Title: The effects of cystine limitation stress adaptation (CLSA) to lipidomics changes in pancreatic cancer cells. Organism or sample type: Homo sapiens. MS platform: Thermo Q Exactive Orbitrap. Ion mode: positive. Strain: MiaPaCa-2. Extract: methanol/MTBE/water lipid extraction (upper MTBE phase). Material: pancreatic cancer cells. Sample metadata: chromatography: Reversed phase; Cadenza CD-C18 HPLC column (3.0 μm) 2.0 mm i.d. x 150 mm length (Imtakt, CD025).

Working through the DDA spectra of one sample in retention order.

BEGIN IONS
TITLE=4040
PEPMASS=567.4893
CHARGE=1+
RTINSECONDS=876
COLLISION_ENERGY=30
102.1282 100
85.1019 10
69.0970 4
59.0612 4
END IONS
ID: Formula only (level 4): C37H62N2O2, [M+H]+.
Annotated peaks: 102.1282 C6H16N+ | 85.1019 C6H13+ | 59.0612 C2H7N2+

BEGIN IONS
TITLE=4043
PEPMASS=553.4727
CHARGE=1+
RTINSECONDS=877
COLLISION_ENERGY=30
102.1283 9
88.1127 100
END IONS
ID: Formula only (level 4): C36H60N2O2, [M+H]+.
Annotated peaks: 102.1283 C6H16N+ | 88.1127 C5H14N+

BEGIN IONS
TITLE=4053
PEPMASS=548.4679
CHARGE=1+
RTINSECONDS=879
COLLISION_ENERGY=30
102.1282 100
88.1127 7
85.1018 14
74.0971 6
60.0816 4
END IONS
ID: The ion is best explained as C34H62NO4+.
Annotated peaks: 85.1018 C6H13+

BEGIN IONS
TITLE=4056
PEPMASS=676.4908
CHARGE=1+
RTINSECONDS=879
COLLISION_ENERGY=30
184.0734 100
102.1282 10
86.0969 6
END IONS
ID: Fragments are those of a phosphatidylcholine. Mass fits PC 28:1, C36H70NO8P, as [M+H]+. Only the total of carbons and double bonds is known.
Annotated peaks: 184.0734 C5H15NO4P+ | 102.1282 C6H16N+ | 86.0969 C5H12N+

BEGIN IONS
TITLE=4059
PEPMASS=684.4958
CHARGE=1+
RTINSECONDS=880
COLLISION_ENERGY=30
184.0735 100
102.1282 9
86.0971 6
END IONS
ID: Level 3: PC O-30:4 | C38H70NO7P | [M+H]+. Sum composition; the individual chains are not resolved.
Annotated peaks: 184.0735 C5H15NO4P+ | 102.1282 C6H16N+ | 86.0971 C5H12N+

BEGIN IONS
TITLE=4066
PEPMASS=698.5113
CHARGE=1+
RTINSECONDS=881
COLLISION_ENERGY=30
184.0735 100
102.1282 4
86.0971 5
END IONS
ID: Ion formula probably C39H73NO7P+.
Annotated peaks: 184.0735 C5H15NO4P+ | 102.1282 C6H16N+ | 86.0971 C5H12N+

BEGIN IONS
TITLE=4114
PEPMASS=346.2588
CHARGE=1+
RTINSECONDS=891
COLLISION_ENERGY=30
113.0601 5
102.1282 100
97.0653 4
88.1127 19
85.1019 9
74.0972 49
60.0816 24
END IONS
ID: Ion formula probably C18H36NO5+.
Annotated peaks: 113.0601 C6H9O2+ | 102.1282 C6H16N+ | 97.0653 C6H9O+ | 88.1127 C5H14N+ | 85.1019 C6H13+ | 74.0972 C4H12N+ | 60.0816 C3H10N+

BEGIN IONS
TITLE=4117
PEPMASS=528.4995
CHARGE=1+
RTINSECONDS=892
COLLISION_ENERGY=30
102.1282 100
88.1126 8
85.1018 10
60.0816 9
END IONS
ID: Ion formula probably C32H66NO4+. Likely class: Fatty Acyls.
Annotated peaks: 85.1018 C6H13+

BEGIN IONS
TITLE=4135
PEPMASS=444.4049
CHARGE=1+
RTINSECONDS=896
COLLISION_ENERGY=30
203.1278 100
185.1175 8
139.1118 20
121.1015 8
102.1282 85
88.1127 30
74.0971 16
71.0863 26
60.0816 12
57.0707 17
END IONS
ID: Ion formula C26H54NO4+; adduct and structure open. Likely class: Fatty Acyls.
Annotated peaks: 203.1278 C10H19O4+ | 185.1175 C10H17O3+ | 139.1118 C9H15O+ | 121.1015 C9H13+ | 71.0863 C5H11+ | 57.0707 C4H9+

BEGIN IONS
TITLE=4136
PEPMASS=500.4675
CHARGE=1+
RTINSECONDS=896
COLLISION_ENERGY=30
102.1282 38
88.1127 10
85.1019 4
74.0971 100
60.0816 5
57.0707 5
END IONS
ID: Level 4: C30H62NO4+.
Annotated peaks: 102.1282 C6H16N+ | 88.1127 C5H14N+ | 85.1019 C6H13+ | 74.0971 C4H12N+ | 60.0816 C3H10N+ | 57.0707 C4H9+

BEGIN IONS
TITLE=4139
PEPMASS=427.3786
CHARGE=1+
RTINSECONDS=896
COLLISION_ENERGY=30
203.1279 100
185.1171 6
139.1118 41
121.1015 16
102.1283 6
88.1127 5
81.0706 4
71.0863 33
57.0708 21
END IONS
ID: Likely formula C26H50O4 ([M+H]+, ion C26H51O4+). Likely class: Fatty Acyls.
Annotated peaks: 203.1279 C10H19O4+ | 185.1171 C10H17O3+ | 139.1118 C9H15O+ | 121.1015 C9H13+ | 81.0706 C6H9+ | 71.0863 C5H11+ | 57.0708 C4H9+
Chance of each structure for C26H50O4 [M+H]+: bis (2ethylhexyl) sebacate, CCCCC(CC)COC(=O)CCCCCCCCC(=O)OCC(CC)CCCC, p=11% | Dioctyl sebacate, CCCCCCCCOC(=O)CCCCCCCCC(=O)OCCCCCCCC, p=8% | none of these, p=81%

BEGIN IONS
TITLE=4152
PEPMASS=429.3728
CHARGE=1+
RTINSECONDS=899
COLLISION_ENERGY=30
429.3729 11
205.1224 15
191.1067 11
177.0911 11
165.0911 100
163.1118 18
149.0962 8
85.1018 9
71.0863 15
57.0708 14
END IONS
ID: Ion formula C29H49O2+; adduct and structure open.
Annotated peaks: 429.3729 precursor | 205.1224 C13H17O2+ | 191.1067 C12H15O2+ | 177.0911 C11H13O2+ | 165.0911 C10H13O2+ | 163.1118 C11H15O+ | 149.0962 C10H13O+ | 85.1018 C6H13+ | 71.0863 C5H11+ | 57.0708 C4H9+

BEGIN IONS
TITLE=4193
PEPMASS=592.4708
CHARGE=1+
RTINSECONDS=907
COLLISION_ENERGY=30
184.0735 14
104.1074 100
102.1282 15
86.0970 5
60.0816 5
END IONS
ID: Lipid LPC O-24:1 (C32H66NO6P, [M+H]+); chains and positions are not fixed.
Annotated peaks: 184.0735 C5H15NO4P+ | 104.1074 C5H14NO+ | 102.1282 C6H16N+ | 86.0970 C5H12N+ | 60.0816 C3H10N+

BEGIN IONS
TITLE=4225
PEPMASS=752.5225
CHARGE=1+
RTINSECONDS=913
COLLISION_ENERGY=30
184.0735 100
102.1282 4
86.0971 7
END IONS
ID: [M+H]+ of PC 34:5, C42H74NO8P (rule-based lipid annotation). Sum composition; the individual chains are not resolved.
Annotated peaks: 184.0735 C5H15NO4P+ | 102.1282 C6H16N+ | 86.0971 C5H12N+

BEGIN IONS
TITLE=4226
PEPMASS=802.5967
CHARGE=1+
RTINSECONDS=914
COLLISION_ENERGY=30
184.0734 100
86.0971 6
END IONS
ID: Lipid PC 36:2;O (C44H84NO9P, [M+H]+); chains and positions are not fixed.
Annotated peaks: 184.0734 C5H15NO4P+ | 86.0971 C5H12N+

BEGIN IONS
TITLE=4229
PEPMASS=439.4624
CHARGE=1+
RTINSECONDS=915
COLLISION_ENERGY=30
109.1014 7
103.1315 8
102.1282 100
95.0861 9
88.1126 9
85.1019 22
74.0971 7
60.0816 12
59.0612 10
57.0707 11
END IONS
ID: C28H59N2O+ fits the precursor and fragments; [M+H]+ of C28H58N2O. Structure not assigned.
Annotated peaks: 109.1014 C8H13+ | 102.1282 C6H16N+ | 95.0861 C7H11+ | 88.1126 C5H14N+ | 85.1019 C6H13+ | 74.0971 C4H12N+ | 60.0816 C3H10N+ | 59.0612 C2H7N2+ | 57.0707 C4H9+

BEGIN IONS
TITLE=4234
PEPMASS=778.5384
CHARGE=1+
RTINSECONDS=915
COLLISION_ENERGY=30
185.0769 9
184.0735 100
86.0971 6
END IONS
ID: Likely formula C44H76NO8P ([M+H]+, ion C44H77NO8P+). Likely class: Glycerophospholipids.
Annotated peaks: 184.0735 C5H15NO4P+ | 86.0971 C5H12N+

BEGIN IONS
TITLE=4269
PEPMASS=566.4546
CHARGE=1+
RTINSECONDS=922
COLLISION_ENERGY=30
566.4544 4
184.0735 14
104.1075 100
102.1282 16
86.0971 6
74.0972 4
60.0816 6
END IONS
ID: Ion formula C30H65NO6P+; adduct and structure open.
Annotated peaks: 566.4544 precursor | 184.0735 C5H15NO4P+ | 104.1075 C5H14NO+ | 102.1282 C6H16N+ | 86.0971 C5H12N+ | 74.0972 C4H12N+ | 60.0816 C3H10N+

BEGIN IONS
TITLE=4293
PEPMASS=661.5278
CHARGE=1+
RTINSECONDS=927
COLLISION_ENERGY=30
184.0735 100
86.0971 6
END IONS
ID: sphingomyelin; SM 31:1;O2; C36H73N2O6P; [M+H]+.
Annotated peaks: 184.0735 C5H15NO4P+ | 86.0971 C5H12N+

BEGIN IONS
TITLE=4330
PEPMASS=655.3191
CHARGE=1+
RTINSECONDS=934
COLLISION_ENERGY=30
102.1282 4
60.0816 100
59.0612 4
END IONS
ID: No confident match or formula.

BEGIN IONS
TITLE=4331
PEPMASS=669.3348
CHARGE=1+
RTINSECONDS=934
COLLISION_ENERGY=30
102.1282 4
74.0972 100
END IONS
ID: Not annotated.

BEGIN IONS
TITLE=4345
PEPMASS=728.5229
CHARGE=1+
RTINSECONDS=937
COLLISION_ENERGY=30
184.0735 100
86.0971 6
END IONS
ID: Lipid PC 32:3 (C40H74NO8P, [M+H]+); chains and positions are not fixed.
Annotated peaks: 184.0735 C5H15NO4P+ | 86.0971 C5H12N+

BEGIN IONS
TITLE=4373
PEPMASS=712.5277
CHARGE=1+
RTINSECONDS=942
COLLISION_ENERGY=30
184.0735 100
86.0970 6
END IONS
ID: [M+H]+ of PC O-32:4, C40H74NO7P (rule-based lipid annotation). Sum composition; the individual chains are not resolved.
Annotated peaks: 184.0735 C5H15NO4P+ | 86.0970 C5H12N+

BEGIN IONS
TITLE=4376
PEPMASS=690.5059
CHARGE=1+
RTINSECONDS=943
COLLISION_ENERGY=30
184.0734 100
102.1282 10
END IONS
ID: Fragments are those of a phosphatidylcholine. Mass fits PC 29:1, C37H72NO8P, as [M+H]+. Sum composition; the individual chains are not resolved.
Annotated peaks: 184.0734 C5H15NO4P+ | 102.1282 C6H16N+

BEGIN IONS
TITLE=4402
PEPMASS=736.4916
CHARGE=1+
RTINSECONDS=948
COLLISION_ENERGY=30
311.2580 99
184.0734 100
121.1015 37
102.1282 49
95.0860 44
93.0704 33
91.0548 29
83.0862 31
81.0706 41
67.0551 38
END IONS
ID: Ion formula C41H71NO8P+; adduct and structure open. Likely class: Glycerophospholipids.
Annotated peaks: 311.2580 C19H35O3+ | 184.0734 C5H15NO4P+ | 121.1015 C9H13+ | 102.1282 C6H16N+ | 95.0860 C7H11+ | 93.0704 C7H9+ | 91.0548 C7H7+ | 83.0862 C6H11+ | 81.0706 C6H9+ | 67.0551 C5H7+

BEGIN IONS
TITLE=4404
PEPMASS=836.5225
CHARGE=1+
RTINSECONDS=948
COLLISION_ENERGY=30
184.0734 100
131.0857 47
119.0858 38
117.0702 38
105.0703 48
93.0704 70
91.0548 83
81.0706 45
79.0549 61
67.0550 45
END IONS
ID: Ion formula C49H75NO8P+; adduct and structure open. Likely class: Glycerophospholipids.
Annotated peaks: 184.0734 C5H15NO4P+ | 131.0857 C10H11+ | 119.0858 C9H11+ | 117.0702 C9H9+ | 105.0703 C8H9+ | 93.0704 C7H9+ | 91.0548 C7H7+ | 81.0706 C6H9+ | 79.0549 C6H7+ | 67.0550 C5H7+

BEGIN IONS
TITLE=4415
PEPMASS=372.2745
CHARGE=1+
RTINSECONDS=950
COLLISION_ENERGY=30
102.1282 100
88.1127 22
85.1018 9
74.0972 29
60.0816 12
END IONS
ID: Ion formula probably C20H38NO5+.
Annotated peaks: 102.1282 C6H16N+ | 88.1127 C5H14N+ | 85.1018 C6H13+ | 74.0972 C4H12N+ | 60.0816 C3H10N+

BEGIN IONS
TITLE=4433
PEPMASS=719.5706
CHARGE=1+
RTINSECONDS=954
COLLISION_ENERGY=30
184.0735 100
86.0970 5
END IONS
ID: Likely formula C39H79N2O7P ([M+H]+, ion C39H80N2O7P+).
Annotated peaks: 184.0735 C5H15NO4P+ | 86.0970 C5H12N+

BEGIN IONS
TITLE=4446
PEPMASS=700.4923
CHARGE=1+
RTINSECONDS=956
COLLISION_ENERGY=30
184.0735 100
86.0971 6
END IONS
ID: Level 3: PC 30:3 | C38H70NO8P | [M+H]+.
Annotated peaks: 184.0735 C5H15NO4P+ | 86.0971 C5H12N+

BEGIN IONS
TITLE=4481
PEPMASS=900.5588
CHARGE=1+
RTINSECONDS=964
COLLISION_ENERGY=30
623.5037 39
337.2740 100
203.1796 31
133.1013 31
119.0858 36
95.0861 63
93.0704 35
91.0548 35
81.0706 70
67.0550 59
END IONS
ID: Likely formula C47H79O13P ([M+NH4]+, ion C47H83NO13P+). Likely class: Glycerophospholipids.
Annotated peaks: 337.2740 C21H37O3+ | 203.1796 C15H23+ | 133.1013 C10H13+ | 119.0858 C9H11+ | 95.0861 C7H11+ | 93.0704 C7H9+ | 91.0548 C7H7+ | 81.0706 C6H9+ | 67.0550 C5H7+
